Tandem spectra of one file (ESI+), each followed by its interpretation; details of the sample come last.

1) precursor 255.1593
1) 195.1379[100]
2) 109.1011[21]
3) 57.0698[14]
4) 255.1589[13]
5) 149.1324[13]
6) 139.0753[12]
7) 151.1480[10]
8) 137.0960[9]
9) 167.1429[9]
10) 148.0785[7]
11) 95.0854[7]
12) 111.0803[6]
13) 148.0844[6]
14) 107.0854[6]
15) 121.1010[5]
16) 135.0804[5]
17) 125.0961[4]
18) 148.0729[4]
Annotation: Composition C14H23O4+; not identified further. tR 13.2 min.
Peaks:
255.1589 C14H23O4+ (precursor)
195.1379 C12H19O2+ (C2H4O2 lost)
167.1429 C11H19O+ (C3H4O3 lost)
151.1480 C11H19+ (C3H4O4 lost)
149.1324 C11H17+ (C3H6O4 lost)
139.0753 C8H11O2+ (C6H12O2 lost)
137.0960 C9H13O+ (C5H10O3 lost)
135.0804 C9H11O+ (C5H12O3 lost)
125.0961 C8H13O+ (C6H10O3 lost)
121.1010 C9H13+ (C5H10O4 lost)
111.0803 C7H11O+ (C7H12O3 lost)
109.1011 C8H13+ (C6H10O4 lost)
107.0854 C8H11+ (C6H12O4 lost)
95.0854 C7H11+ (C7H12O4 lost)
57.0698 C4H9+ (C10H14O4 lost)

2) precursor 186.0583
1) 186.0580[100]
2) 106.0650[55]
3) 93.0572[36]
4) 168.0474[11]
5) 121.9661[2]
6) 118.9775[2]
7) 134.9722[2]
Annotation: Likely formula C8H11NO2S ([M+H]+, ion C8H12NO2S+). tR 12.7 min.
Peaks:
186.0580 C8H12NO2S+ (precursor)
168.0474 C8H10NOS+ (H2O lost)
106.0650 C7H8N+ (CH4O2S lost)
93.0572 C6H7N+•

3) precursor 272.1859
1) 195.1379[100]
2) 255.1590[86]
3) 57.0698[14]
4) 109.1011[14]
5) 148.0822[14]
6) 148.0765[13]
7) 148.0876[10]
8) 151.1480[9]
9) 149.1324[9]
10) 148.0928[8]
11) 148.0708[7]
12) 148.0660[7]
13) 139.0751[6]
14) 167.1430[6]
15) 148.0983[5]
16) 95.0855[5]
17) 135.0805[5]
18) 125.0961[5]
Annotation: Composition C14H26NO4+; not identified further. tR 13.0 min.
Peaks:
255.1590 C14H23O4+ (NH3 lost)
195.1379 C12H19O2+ (C2H7NO2 lost)
167.1430 C11H19O+ (C3H7NO3 lost)
151.1480 C11H19+ (C3H7NO4 lost)
149.1324 C11H17+ (C3H9NO4 lost)
139.0751 C8H11O2+ (C6H15NO2 lost)
135.0805 C9H11O+ (C5H15NO3 lost)
125.0961 C8H13O+ (C6H13NO3 lost)
109.1011 C8H13+ (C6H13NO4 lost)
95.0855 C7H11+ (C7H15NO4 lost)
57.0698 C4H9+

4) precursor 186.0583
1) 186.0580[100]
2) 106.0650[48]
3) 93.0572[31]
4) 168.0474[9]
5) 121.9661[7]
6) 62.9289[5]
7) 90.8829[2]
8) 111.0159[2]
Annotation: Likely formula C8H11NO2S ([M+H]+, ion C8H12NO2S+). Class: Pyridines and derivatives. tR 13.6 min.
Peaks:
186.0580 C8H12NO2S+ (precursor)
168.0474 C8H10NOS+ (H2O lost)
106.0650 C7H8N+ (CH4O2S lost)
93.0572 C6H7N+•

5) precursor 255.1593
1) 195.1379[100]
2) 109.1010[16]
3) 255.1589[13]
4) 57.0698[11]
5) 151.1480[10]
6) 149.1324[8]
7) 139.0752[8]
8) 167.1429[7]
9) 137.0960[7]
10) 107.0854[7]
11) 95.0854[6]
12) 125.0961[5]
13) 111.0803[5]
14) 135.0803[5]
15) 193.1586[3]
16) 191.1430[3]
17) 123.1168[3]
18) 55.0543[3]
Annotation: Likely formula C14H22O4 ([M+H]+, ion C14H23O4+). tR 13.2 min.
Peaks:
255.1589 C14H23O4+ (precursor)
195.1379 C12H19O2+ (C2H4O2 lost)
167.1429 C11H19O+ (C3H4O3 lost)
151.1480 C11H19+ (C3H4O4 lost)
149.1324 C11H17+ (C3H6O4 lost)
139.0752 C8H11O2+ (C6H12O2 lost)
137.0960 C9H13O+ (C5H10O3 lost)
135.0803 C9H11O+ (C5H12O3 lost)
125.0961 C8H13O+ (C6H10O3 lost)
111.0803 C7H11O+ (C7H12O3 lost)
109.1010 C8H13+ (C6H10O4 lost)
107.0854 C8H11+ (C6H12O4 lost)
95.0854 C7H11+ (C7H12O4 lost)
57.0698 C4H9+ (C10H14O4 lost)

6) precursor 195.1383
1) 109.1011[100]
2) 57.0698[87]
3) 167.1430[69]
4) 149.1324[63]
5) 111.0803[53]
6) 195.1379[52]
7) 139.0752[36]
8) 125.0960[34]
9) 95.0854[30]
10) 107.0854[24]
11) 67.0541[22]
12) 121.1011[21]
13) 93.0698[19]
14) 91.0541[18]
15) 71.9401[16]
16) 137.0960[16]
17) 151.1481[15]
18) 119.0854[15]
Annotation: Composition C12H19O2+; not identified further. tR 12.9 min.
Peaks:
195.1379 C12H19O2+ (precursor)
167.1430 C11H19O+ (CO lost)
151.1481 C11H19+ (CO2 lost)
149.1324 C11H17+ (CH2O2 lost)
139.0752 C8H11O2+ (C4H8 lost)
137.0960 C9H13O+ (C3H6O lost)
125.0960 C8H13O+ (C4H6O lost)
121.1011 C9H13+ (C3H6O2 lost)
119.0854 C9H11+ (C3H8O2 lost)
111.0803 C7H11O+ (C5H8O lost)
109.1011 C8H13+ (C4H6O2 lost)
107.0854 C8H11+ (C4H8O2 lost)
95.0854 C7H11+ (C5H8O2 lost)
93.0698 C7H9+ (C5H10O2 lost)
91.0541 C7H7+ (C5H12O2 lost)
67.0541 C5H7+ (C7H12O2 lost)
57.0698 C4H9+ (C8H10O2 lost)

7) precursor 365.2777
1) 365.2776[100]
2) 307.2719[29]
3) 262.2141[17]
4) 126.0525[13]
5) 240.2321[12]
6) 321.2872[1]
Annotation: [M+Na]+ of C19H38N2O3: Lauramidopropyl betaine, CCCCCCCCCCCC(=O)NCCC[N+](C)(C)CC(=O)[O-], or an isomer much like it. tR 13.1 min.
Peaks:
365.2776 C19H38N2NaO3+ (precursor)
307.2719 C17H36N2NaO+ (C2H2O2 lost)
262.2141 C15H29NNaO+ (C4H9NO2 lost)
240.2321 C15H30NO+ (C4H8NNaO2 lost)
126.0525 C4H9NNaO2+
Structure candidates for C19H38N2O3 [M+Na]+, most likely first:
Lauramidopropyl betaine, CCCCCCCCCCCC(=O)NCCC[N+](C)(C)CC(=O)[O-], p=0.93
none of these, p=0.07

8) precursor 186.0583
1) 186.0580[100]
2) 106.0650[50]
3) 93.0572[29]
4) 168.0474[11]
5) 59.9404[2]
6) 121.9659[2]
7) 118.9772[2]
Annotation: Likely formula C8H11NO2S ([M+H]+, ion C8H12NO2S+). tR 12.8 min.
Peaks:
186.0580 C8H12NO2S+ (precursor)
168.0474 C8H10NOS+ (H2O lost)
106.0650 C7H8N+ (CH4O2S lost)
93.0572 C6H7N+•
Structure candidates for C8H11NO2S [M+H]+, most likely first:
3-(2-methylsulfonylethyl)pyridine, CS(=O)(=O)CCc1cccnc1, p=0.10
none of these, p=0.90

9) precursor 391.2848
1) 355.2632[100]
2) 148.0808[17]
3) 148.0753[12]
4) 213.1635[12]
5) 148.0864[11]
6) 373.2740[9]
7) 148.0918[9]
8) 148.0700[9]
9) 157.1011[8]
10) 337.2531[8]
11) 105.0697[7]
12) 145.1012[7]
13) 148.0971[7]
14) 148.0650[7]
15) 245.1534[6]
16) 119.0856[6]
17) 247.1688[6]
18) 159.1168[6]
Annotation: Composition C24H39O4+; not identified further. tR 13.5 min.
Peaks:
373.2740 C24H37O3+ (H2O lost)
355.2632 C24H35O2+ (2 H2O lost)
337.2531 C24H33O+ (3 H2O lost)
247.1688 C16H23O2+ (C8H16O2 lost)
245.1534 C16H21O2+ (C8H18O2 lost)
213.1635 C16H21+ (C8H18O4 lost)
159.1168 C12H15+
157.1011 C12H13+
145.1012 C11H13+
119.0856 C9H11+
105.0697 C8H9+

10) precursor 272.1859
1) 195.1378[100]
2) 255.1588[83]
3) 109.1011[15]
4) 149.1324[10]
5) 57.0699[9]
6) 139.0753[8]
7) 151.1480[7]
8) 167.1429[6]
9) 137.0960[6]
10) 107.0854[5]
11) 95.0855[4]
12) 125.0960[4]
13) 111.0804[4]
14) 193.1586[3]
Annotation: Composition C14H26NO4+; not identified further. tR 12.9 min.
Peaks:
255.1588 C14H23O4+ (NH3 lost)
195.1378 C12H19O2+ (C2H7NO2 lost)
167.1429 C11H19O+ (C3H7NO3 lost)
151.1480 C11H19+ (C3H7NO4 lost)
149.1324 C11H17+ (C3H9NO4 lost)
139.0753 C8H11O2+ (C6H15NO2 lost)
137.0960 C9H13O+ (C5H13NO3 lost)
125.0960 C8H13O+ (C6H13NO3 lost)
109.1011 C8H13+ (C6H13NO4 lost)
107.0854 C8H11+ (C6H15NO4 lost)
95.0855 C7H11+ (C7H15NO4 lost)
57.0699 C4H9+

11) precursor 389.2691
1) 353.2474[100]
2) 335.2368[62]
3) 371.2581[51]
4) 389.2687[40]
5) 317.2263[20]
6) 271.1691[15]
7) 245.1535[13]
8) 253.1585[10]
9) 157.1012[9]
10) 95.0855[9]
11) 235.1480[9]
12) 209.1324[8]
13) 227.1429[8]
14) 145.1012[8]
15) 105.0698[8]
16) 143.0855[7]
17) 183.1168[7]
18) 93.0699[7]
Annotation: Composition C24H37O4+; not identified further. tR 12.5 min.
Peaks:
389.2687 C24H37O4+ (precursor)
371.2581 C24H35O3+ (H2O lost)
353.2474 C24H33O2+ (2 H2O lost)
335.2368 C24H31O+ (3 H2O lost)
317.2263 C24H29+ (H8O4 lost)
271.1691 C18H23O2+ (C6H14O2 lost)
245.1535 C16H21O2+ (C8H16O2 lost)
227.1429 C16H19O+ (C8H18O3 lost)
209.1324 C16H17+ (C8H20O4 lost)
183.1168 C14H15+
157.1012 C12H13+
145.1012 C11H13+
143.0855 C11H11+
105.0698 C8H9+
95.0855 C7H11+
93.0699 C7H9+

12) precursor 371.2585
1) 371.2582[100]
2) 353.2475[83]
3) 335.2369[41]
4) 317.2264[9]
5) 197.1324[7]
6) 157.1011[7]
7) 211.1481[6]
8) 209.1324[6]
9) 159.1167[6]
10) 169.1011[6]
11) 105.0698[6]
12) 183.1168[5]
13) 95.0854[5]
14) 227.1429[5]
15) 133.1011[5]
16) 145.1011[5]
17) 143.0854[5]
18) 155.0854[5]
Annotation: Composition C24H35O3+; not identified further. Class: Steroids and steroid derivatives. tR 12.6 min.
Peaks:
371.2582 C24H35O3+ (precursor)
353.2475 C24H33O2+ (H2O lost)
335.2369 C24H31O+ (2 H2O lost)
317.2264 C24H29+ (3 H2O lost)
227.1429 C16H19O+ (C8H16O2 lost)
211.1481 C16H19+ (C8H16O3 lost)
209.1324 C16H17+ (C8H18O3 lost)
197.1324 C15H17+ (C9H18O3 lost)
183.1168 C14H15+ (C10H20O3 lost)
169.1011 C13H13+
159.1167 C12H15+
157.1011 C12H13+
155.0854 C12H11+
145.1011 C11H13+
143.0854 C11H11+
133.1011 C10H13+
105.0698 C8H9+
95.0854 C7H11+

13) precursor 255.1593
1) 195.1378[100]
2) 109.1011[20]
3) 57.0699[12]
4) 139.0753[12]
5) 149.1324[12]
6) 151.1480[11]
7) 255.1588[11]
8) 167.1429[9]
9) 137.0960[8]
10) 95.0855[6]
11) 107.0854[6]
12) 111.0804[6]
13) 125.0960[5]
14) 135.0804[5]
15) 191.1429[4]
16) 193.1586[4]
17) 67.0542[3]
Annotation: Composition C14H23O4+; not identified further. tR 12.9 min.
Peaks:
255.1588 C14H23O4+ (precursor)
195.1378 C12H19O2+ (C2H4O2 lost)
193.1586 C13H21O+ (CH2O3 lost)
191.1429 C13H19O+ (CH2O2 + H2O lost)
167.1429 C11H19O+ (C3H4O3 lost)
151.1480 C11H19+ (C3H4O4 lost)
149.1324 C11H17+ (C3H6O4 lost)
139.0753 C8H11O2+ (C6H12O2 lost)
137.0960 C9H13O+ (C5H10O3 lost)
135.0804 C9H11O+ (C5H12O3 lost)
125.0960 C8H13O+ (C6H10O3 lost)
111.0804 C7H11O+ (C7H12O3 lost)
109.1011 C8H13+ (C6H10O4 lost)
107.0854 C8H11+ (C6H12O4 lost)
95.0855 C7H11+ (C7H12O4 lost)
57.0699 C4H9+ (C10H14O4 lost)

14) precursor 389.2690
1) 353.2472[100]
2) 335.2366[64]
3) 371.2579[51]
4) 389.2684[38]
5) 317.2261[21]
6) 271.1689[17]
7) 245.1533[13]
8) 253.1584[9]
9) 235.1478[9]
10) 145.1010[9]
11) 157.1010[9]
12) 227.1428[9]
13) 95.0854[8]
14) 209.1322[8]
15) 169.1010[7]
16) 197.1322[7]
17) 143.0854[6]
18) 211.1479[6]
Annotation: Composition C24H37O4+; not identified further. tR 12.6 min.
Peaks:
389.2684 C24H37O4+ (precursor)
371.2579 C24H35O3+ (H2O lost)
353.2472 C24H33O2+ (2 H2O lost)
335.2366 C24H31O+ (3 H2O lost)
317.2261 C24H29+ (H8O4 lost)
271.1689 C18H23O2+ (C6H14O2 lost)
245.1533 C16H21O2+ (C8H16O2 lost)
227.1428 C16H19O+ (C8H18O3 lost)
211.1479 C16H19+ (C8H18O4 lost)
209.1322 C16H17+ (C8H20O4 lost)
197.1322 C15H17+ (C9H20O4 lost)
169.1010 C13H13+
157.1010 C12H13+
145.1010 C11H13+
143.0854 C11H11+
95.0854 C7H11+

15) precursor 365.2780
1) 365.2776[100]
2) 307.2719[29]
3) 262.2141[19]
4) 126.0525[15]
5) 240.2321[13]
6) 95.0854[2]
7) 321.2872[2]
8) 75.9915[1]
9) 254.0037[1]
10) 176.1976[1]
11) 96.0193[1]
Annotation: [M+Na]+ of C19H38N2O3: Lauramidopropyl betaine, CCCCCCCCCCCC(=O)NCCC[N+](C)(C)CC(=O)[O-], or an isomer much like it. Class: Carboxylic acids and derivatives. tR 13.0 min.
Peaks:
365.2776 C19H38N2NaO3+ (precursor)
321.2872 C18H38N2NaO+ (CO2 lost)
307.2719 C17H36N2NaO+ (C2H2O2 lost)
262.2141 C15H29NNaO+ (C4H9NO2 lost)
240.2321 C15H30NO+ (C4H8NNaO2 lost)
126.0525 C4H9NNaO2+
95.0854 C7H11+
Structure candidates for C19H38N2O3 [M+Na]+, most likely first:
Lauramidopropyl betaine, CCCCCCCCCCCC(=O)NCCC[N+](C)(C)CC(=O)[O-], p=0.93
none of these, p=0.07

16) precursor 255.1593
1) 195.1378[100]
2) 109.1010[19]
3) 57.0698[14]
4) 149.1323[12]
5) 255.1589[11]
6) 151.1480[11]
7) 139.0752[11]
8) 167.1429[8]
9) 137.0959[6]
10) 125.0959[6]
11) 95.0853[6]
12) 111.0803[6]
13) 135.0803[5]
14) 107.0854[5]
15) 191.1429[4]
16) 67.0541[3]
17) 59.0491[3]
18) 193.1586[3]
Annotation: Composition C14H23O4+; not identified further. tR 12.8 min.
Peaks:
255.1589 C14H23O4+ (precursor)
195.1378 C12H19O2+ (C2H4O2 lost)
167.1429 C11H19O+ (C3H4O3 lost)
151.1480 C11H19+ (C3H4O4 lost)
149.1323 C11H17+ (C3H6O4 lost)
139.0752 C8H11O2+ (C6H12O2 lost)
137.0959 C9H13O+ (C5H10O3 lost)
135.0803 C9H11O+ (C5H12O3 lost)
125.0959 C8H13O+ (C6H10O3 lost)
111.0803 C7H11O+ (C7H12O3 lost)
109.1010 C8H13+ (C6H10O4 lost)
107.0854 C8H11+ (C6H12O4 lost)
95.0853 C7H11+ (C7H12O4 lost)
57.0698 C4H9+ (C10H14O4 lost)

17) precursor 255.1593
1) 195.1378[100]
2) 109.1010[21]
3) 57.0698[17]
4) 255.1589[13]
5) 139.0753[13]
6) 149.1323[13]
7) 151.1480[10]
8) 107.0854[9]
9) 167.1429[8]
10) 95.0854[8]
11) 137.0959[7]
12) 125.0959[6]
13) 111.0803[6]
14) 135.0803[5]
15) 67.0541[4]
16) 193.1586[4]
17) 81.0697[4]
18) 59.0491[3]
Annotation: Composition C14H23O4+; not identified further. tR 13.0 min.
Peaks:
255.1589 C14H23O4+ (precursor)
195.1378 C12H19O2+ (C2H4O2 lost)
193.1586 C13H21O+ (CH2O3 lost)
167.1429 C11H19O+ (C3H4O3 lost)
151.1480 C11H19+ (C3H4O4 lost)
149.1323 C11H17+ (C3H6O4 lost)
139.0753 C8H11O2+ (C6H12O2 lost)
137.0959 C9H13O+ (C5H10O3 lost)
135.0803 C9H11O+ (C5H12O3 lost)
125.0959 C8H13O+ (C6H10O3 lost)
111.0803 C7H11O+ (C7H12O3 lost)
109.1010 C8H13+ (C6H10O4 lost)
107.0854 C8H11+ (C6H12O4 lost)
95.0854 C7H11+ (C7H12O4 lost)
67.0541 C5H7+ (C9H16O4 lost)
57.0698 C4H9+ (C10H14O4 lost)

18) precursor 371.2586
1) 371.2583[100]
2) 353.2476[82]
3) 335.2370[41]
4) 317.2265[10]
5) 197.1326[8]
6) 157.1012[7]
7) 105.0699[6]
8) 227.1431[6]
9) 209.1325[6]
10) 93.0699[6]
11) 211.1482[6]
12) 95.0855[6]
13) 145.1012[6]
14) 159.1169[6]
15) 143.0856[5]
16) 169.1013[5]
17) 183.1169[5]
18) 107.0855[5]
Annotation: Composition C24H35O3+; not identified further. Class: Steroids and steroid derivatives. tR 12.5 min.
Peaks:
371.2583 C24H35O3+ (precursor)
353.2476 C24H33O2+ (H2O lost)
335.2370 C24H31O+ (2 H2O lost)
317.2265 C24H29+ (3 H2O lost)
227.1431 C16H19O+ (C8H16O2 lost)
211.1482 C16H19+ (C8H16O3 lost)
209.1325 C16H17+ (C8H18O3 lost)
197.1326 C15H17+ (C9H18O3 lost)
183.1169 C14H15+ (C10H20O3 lost)
169.1013 C13H13+
159.1169 C12H15+
157.1012 C12H13+
145.1012 C11H13+
143.0856 C11H11+
107.0855 C8H11+
105.0699 C8H9+
95.0855 C7H11+
93.0699 C7H9+

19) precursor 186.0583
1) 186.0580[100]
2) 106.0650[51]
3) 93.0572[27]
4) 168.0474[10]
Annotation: Likely formula C8H11NO2S ([M+H]+, ion C8H12NO2S+). tR 12.8 min.
Peaks:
186.0580 C8H12NO2S+ (precursor)
168.0474 C8H10NOS+ (H2O lost)
106.0650 C7H8N+ (CH4O2S lost)
93.0572 C6H7N+•

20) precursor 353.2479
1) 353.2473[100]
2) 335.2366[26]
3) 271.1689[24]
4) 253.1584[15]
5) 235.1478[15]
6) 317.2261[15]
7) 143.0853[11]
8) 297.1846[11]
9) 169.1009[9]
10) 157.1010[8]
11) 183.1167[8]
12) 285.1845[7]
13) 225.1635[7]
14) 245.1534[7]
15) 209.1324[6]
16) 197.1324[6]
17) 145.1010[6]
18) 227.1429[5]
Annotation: Composition C24H33O2+; not identified further. tR 12.6 min.
Peaks:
353.2473 C24H33O2+ (precursor)
335.2366 C24H31O+ (H2O lost)
317.2261 C24H29+ (2 H2O lost)
297.1846 C20H25O2+ (C4H8 lost)
285.1845 C19H25O2+ (C5H8 lost)
271.1689 C18H23O2+ (C6H10 lost)
253.1584 C18H21O+ (C6H12O lost)
245.1534 C16H21O2+ (C8H12 lost)
235.1478 C18H19+ (C6H14O2 lost)
227.1429 C16H19O+ (C8H14O lost)
225.1635 C17H21+ (C7H12O2 lost)
209.1324 C16H17+ (C8H16O2 lost)
197.1324 C15H17+ (C9H16O2 lost)
183.1167 C14H15+ (C10H18O2 lost)
169.1009 C13H13+ (C11H20O2 lost)
157.1010 C12H13+ (C12H20O2 lost)
145.1010 C11H13+
143.0853 C11H11+

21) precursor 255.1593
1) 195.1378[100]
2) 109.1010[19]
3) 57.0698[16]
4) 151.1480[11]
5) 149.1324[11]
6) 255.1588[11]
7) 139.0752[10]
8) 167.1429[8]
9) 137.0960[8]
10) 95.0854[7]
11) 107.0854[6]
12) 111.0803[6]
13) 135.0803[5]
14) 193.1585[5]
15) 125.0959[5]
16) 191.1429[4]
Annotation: Composition C14H23O4+; not identified further. tR 13.0 min.
Peaks:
255.1588 C14H23O4+ (precursor)
195.1378 C12H19O2+ (C2H4O2 lost)
193.1585 C13H21O+ (CH2O3 lost)
191.1429 C13H19O+ (CH2O2 + H2O lost)
167.1429 C11H19O+ (C3H4O3 lost)
151.1480 C11H19+ (C3H4O4 lost)
149.1324 C11H17+ (C3H6O4 lost)
139.0752 C8H11O2+ (C6H12O2 lost)
137.0960 C9H13O+ (C5H10O3 lost)
135.0803 C9H11O+ (C5H12O3 lost)
125.0959 C8H13O+ (C6H10O3 lost)
111.0803 C7H11O+ (C7H12O3 lost)
109.1010 C8H13+ (C6H10O4 lost)
107.0854 C8H11+ (C6H12O4 lost)
95.0854 C7H11+ (C7H12O4 lost)
57.0698 C4H9+ (C10H14O4 lost)

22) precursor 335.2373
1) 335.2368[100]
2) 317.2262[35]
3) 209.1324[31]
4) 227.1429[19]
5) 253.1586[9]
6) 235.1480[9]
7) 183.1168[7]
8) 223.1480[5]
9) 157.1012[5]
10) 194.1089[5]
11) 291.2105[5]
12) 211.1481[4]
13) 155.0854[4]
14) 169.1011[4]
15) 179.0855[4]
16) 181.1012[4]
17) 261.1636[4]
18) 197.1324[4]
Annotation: Ion formula probably C24H31O+. May be an in-source fragment. tR 12.6 min.
Peaks:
335.2368 C24H31O+ (precursor)
317.2262 C24H29+ (H2O lost)
291.2105 C22H27+ (C2H4O lost)
261.1636 C20H21+ (C4H10O lost)
253.1586 C18H21O+ (C6H10 lost)
235.1480 C18H19+ (C6H12O lost)
227.1429 C16H19O+ (C8H12 lost)
223.1480 C17H19+ (C7H12O lost)
211.1481 C16H19+ (C8H12O lost)
209.1324 C16H17+ (C8H14O lost)
197.1324 C15H17+ (C9H14O lost)
194.1089 C15H14+•
183.1168 C14H15+ (C10H16O lost)
181.1012 C14H13+ (C10H18O lost)
179.0855 C14H11+ (C10H20O lost)
169.1011 C13H13+ (C11H18O lost)
157.1012 C12H13+ (C12H18O lost)
155.0854 C12H11+ (C12H20O lost)

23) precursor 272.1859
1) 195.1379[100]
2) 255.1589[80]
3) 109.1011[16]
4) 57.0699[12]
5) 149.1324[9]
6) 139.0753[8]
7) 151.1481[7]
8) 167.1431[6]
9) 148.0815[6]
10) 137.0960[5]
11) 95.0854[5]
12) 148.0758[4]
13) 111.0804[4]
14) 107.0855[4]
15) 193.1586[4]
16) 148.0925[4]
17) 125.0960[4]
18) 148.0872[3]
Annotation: Composition C14H26NO4+; not identified further. tR 12.8 min.
Peaks:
255.1589 C14H23O4+ (NH3 lost)
195.1379 C12H19O2+ (C2H7NO2 lost)
167.1431 C11H19O+ (C3H7NO3 lost)
151.1481 C11H19+ (C3H7NO4 lost)
149.1324 C11H17+ (C3H9NO4 lost)
139.0753 C8H11O2+ (C6H15NO2 lost)
137.0960 C9H13O+ (C5H13NO3 lost)
111.0804 C7H11O+ (C7H15NO3 lost)
109.1011 C8H13+ (C6H13NO4 lost)
107.0855 C8H11+ (C6H15NO4 lost)
95.0854 C7H11+ (C7H15NO4 lost)
57.0699 C4H9+

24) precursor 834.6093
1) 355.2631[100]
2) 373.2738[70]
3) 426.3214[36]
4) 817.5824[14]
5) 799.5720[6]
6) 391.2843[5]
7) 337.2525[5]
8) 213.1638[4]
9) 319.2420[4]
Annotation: Composition C48H84NO10+; not identified further. tR 13.5 min.
Peaks:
817.5824 C48H81O10+ (NH3 lost)
799.5720 C48H79O9+ (H2O + NH3 lost)
426.3214 C24H44NO5+
391.2843 C24H39O4+
373.2738 C24H37O3+
355.2631 C24H35O2+
337.2525 C24H33O+

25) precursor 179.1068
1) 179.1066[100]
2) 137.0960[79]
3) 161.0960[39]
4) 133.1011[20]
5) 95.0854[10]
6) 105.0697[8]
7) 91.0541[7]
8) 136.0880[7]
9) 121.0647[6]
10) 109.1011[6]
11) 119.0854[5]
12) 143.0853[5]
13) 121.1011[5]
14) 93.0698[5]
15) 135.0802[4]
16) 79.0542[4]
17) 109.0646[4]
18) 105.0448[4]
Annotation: Composition C11H15O2+; not identified further. Class: Organooxygen compounds. tR 13.6 min.
Peaks:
179.1066 C11H15O2+ (precursor)
161.0960 C11H13O+ (H2O lost)
143.0853 C11H11+ (2 H2O lost)
137.0960 C9H13O+ (C2H2O lost)
135.0802 C9H11O+ (C2H4O lost)
133.1011 C10H13+ (CH2O2 lost)
121.1011 C9H13+ (C2H2O2 lost)
121.0647 C8H9O+ (C3H6O lost)
119.0854 C9H11+ (C2H4O2 lost)
109.1011 C8H13+ (C3H2O2 lost)
109.0646 C7H9O+ (C4H6O lost)
105.0697 C8H9+ (C3H6O2 lost)
95.0854 C7H11+ (C4H4O2 lost)
93.0698 C7H9+ (C4H6O2 lost)
91.0541 C7H7+ (C4H8O2 lost)
79.0542 C6H7+ (C5H8O2 lost)

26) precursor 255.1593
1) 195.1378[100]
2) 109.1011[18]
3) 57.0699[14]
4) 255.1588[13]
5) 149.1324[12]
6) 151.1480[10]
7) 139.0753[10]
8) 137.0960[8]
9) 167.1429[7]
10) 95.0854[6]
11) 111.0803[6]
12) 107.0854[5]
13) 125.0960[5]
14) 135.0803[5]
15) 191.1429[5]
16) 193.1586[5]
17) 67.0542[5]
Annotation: Composition C14H23O4+; not identified further. tR 12.9 min.
Peaks:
255.1588 C14H23O4+ (precursor)
195.1378 C12H19O2+ (C2H4O2 lost)
193.1586 C13H21O+ (CH2O3 lost)
191.1429 C13H19O+ (CH2O2 + H2O lost)
167.1429 C11H19O+ (C3H4O3 lost)
151.1480 C11H19+ (C3H4O4 lost)
149.1324 C11H17+ (C3H6O4 lost)
139.0753 C8H11O2+ (C6H12O2 lost)
137.0960 C9H13O+ (C5H10O3 lost)
135.0803 C9H11O+ (C5H12O3 lost)
125.0960 C8H13O+ (C6H10O3 lost)
111.0803 C7H11O+ (C7H12O3 lost)
109.1011 C8H13+ (C6H10O4 lost)
107.0854 C8H11+ (C6H12O4 lost)
95.0854 C7H11+ (C7H12O4 lost)
67.0542 C5H7+ (C9H16O4 lost)
57.0699 C4H9+ (C10H14O4 lost)

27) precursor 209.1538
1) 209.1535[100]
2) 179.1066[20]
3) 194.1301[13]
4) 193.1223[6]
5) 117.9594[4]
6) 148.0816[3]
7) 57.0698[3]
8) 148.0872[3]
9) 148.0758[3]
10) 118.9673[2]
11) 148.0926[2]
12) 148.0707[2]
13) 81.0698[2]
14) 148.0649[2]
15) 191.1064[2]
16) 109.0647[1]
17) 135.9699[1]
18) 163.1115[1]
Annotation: Composition C13H21O2+; not identified further. tR 13.5 min.
Peaks:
209.1535 C13H21O2+ (precursor)
194.1301 C12H18O2+•
193.1223 C12H17O2+ (CH4 lost)
179.1066 C11H15O2+ (C2H6 lost)
163.1115 C11H15O+ (C2H6O lost)
109.0647 C7H9O+ (C6H12O lost)
81.0698 C6H9+ (C7H12O2 lost)
57.0698 C4H9+ (C9H12O2 lost)

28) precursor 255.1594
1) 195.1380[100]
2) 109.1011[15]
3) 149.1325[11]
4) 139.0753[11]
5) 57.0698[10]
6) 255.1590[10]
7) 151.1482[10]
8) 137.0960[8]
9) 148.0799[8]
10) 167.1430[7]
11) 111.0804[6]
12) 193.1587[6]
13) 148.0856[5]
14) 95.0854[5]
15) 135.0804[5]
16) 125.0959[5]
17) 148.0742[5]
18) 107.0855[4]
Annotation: Composition C14H23O4+; not identified further. tR 13.3 min.
Peaks:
255.1590 C14H23O4+ (precursor)
195.1380 C12H19O2+ (C2H4O2 lost)
193.1587 C13H21O+ (CH2O3 lost)
167.1430 C11H19O+ (C3H4O3 lost)
151.1482 C11H19+ (C3H4O4 lost)
149.1325 C11H17+ (C3H6O4 lost)
139.0753 C8H11O2+ (C6H12O2 lost)
137.0960 C9H13O+ (C5H10O3 lost)
135.0804 C9H11O+ (C5H12O3 lost)
125.0959 C8H13O+ (C6H10O3 lost)
111.0804 C7H11O+ (C7H12O3 lost)
109.1011 C8H13+ (C6H10O4 lost)
107.0855 C8H11+ (C6H12O4 lost)
95.0854 C7H11+ (C7H12O4 lost)
57.0698 C4H9+ (C10H14O4 lost)

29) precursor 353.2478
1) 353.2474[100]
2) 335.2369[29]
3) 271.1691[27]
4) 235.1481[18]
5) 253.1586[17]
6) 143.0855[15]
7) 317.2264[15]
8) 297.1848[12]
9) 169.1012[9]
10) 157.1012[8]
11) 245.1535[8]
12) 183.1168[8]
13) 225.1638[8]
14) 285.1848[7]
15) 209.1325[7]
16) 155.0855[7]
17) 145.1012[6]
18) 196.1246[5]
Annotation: Composition C24H33O2+; not identified further. tR 12.5 min.
Peaks:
353.2474 C24H33O2+ (precursor)
335.2369 C24H31O+ (H2O lost)
317.2264 C24H29+ (2 H2O lost)
297.1848 C20H25O2+ (C4H8 lost)
285.1848 C19H25O2+ (C5H8 lost)
271.1691 C18H23O2+ (C6H10 lost)
253.1586 C18H21O+ (C6H12O lost)
245.1535 C16H21O2+ (C8H12 lost)
235.1481 C18H19+ (C6H14O2 lost)
225.1638 C17H21+ (C7H12O2 lost)
209.1325 C16H17+ (C8H16O2 lost)
196.1246 C15H16+•
183.1168 C14H15+ (C10H18O2 lost)
169.1012 C13H13+ (C11H20O2 lost)
157.1012 C12H13+ (C12H20O2 lost)
155.0855 C12H11+ (C12H22O2 lost)
145.1012 C11H13+
143.0855 C11H11+

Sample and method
Source: Escherichia coli
Acquired on: Orbitrap Fusion Lumos
Preparation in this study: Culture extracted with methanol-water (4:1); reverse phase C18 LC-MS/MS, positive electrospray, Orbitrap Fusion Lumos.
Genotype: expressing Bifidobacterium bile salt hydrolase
Extract: methanol-water (4:1)
Treatment: untreated
Method: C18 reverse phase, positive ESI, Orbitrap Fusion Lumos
Material: bacterial culture
Bile acid set: unconjugated (CD)
Strain: BL21(DE3)
Data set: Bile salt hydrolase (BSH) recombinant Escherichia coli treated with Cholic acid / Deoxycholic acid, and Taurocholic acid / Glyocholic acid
Keywords: Escherichia coli BL21 (DE3), Cholic Acid, Deoxycholic Acid, Taurochloric acid, Glyococholic acid, Bile salt hydrolase
